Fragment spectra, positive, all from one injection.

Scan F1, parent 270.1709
76.0400(992) "C2H6NO2+ (loss of C12H18O2)"; 93.0704(449) "C7H9+ (loss of C7H15NO4)"; 133.1014(450) "C10H13+ (loss of C4H11NO4)"; 135.1170(999) "C10H15+ (loss of C4H9NO4)";
149.1326(722) "C11H17+ (loss of C3H7NO4)"; 153.1275(418) "C10H17O+ (loss of C4H7NO3)"; 177.1275(897) "C12H17O+ (loss of C2H7NO3)"; 210.1183(851);
252.1591(566) "C14H22NO3+ (loss of H2O)"; 270.1692(506) "C14H24NO4+ precursor"
Composition C14H24NO4+; not identified further. Class: Carboxylic acids and derivatives. Confidence 1.00. Observed at 4.7 min.
Structure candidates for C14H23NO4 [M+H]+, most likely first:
- CCCCCC1C(=O)CCC1CC(=O)NCC(=O)O (in silico) 12%
- something else 88%

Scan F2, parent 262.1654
121.1014(187) "C9H13+ (loss of C3H11NO5)"; 135.1170(73) "C10H15+ (loss of C2H9NO5)"; 139.1118(108) "C9H15O+ (loss of C3H9NO4)"; 145.1013(51) "C11H13+ (loss of CH11NO5)";
163.1118(165) "C11H15O+ (loss of CH9NO4)"; 181.1226(69) "C11H17O2+ (loss of CH7NO3)"; 185.1172(82) "C10H17O3+ (loss of C2H7NO2)"; 209.1175(39);
227.1278(234) "C12H19O4+ (loss of H2O + NH3)"; 245.1384(999) "C12H21O5+ (loss of NH3)"
Composition C12H24NO5+; not identified further. Confidence 1.00. Observed at 4.7 min.

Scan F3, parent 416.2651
81.0341(275) "C5H5O+"; 85.0290(119) "C4H5O2+"; 99.0809(77) "C6H11O+"; 123.0443(65) "C7H7O2+";
141.1274(174) "C9H17O+"; 169.1223(88) "C10H17O2+"; 195.1380(264) "C12H19O2+"; 237.1482(129) "C14H21O3+ (loss of C7H17NO4)";
321.1696(63) "C18H25O5+ (loss of C3H13NO2)"; 416.2645(999) "C21H38NO7+ precursor"
C21H38NO7+ fits the precursor and fragments; [M+H]+ of C21H37NO7. Structure not assigned. Observed at 4.6 min.

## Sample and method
Species: Mus musculus
MS platform: Q Exactive
Preparation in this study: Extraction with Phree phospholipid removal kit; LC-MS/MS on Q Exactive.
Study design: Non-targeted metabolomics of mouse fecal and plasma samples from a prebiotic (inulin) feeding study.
Extract: Phree phospholipid removal kit
Treatment: inulin prebiotic
Study: Plasma and Fecal Samples
Repository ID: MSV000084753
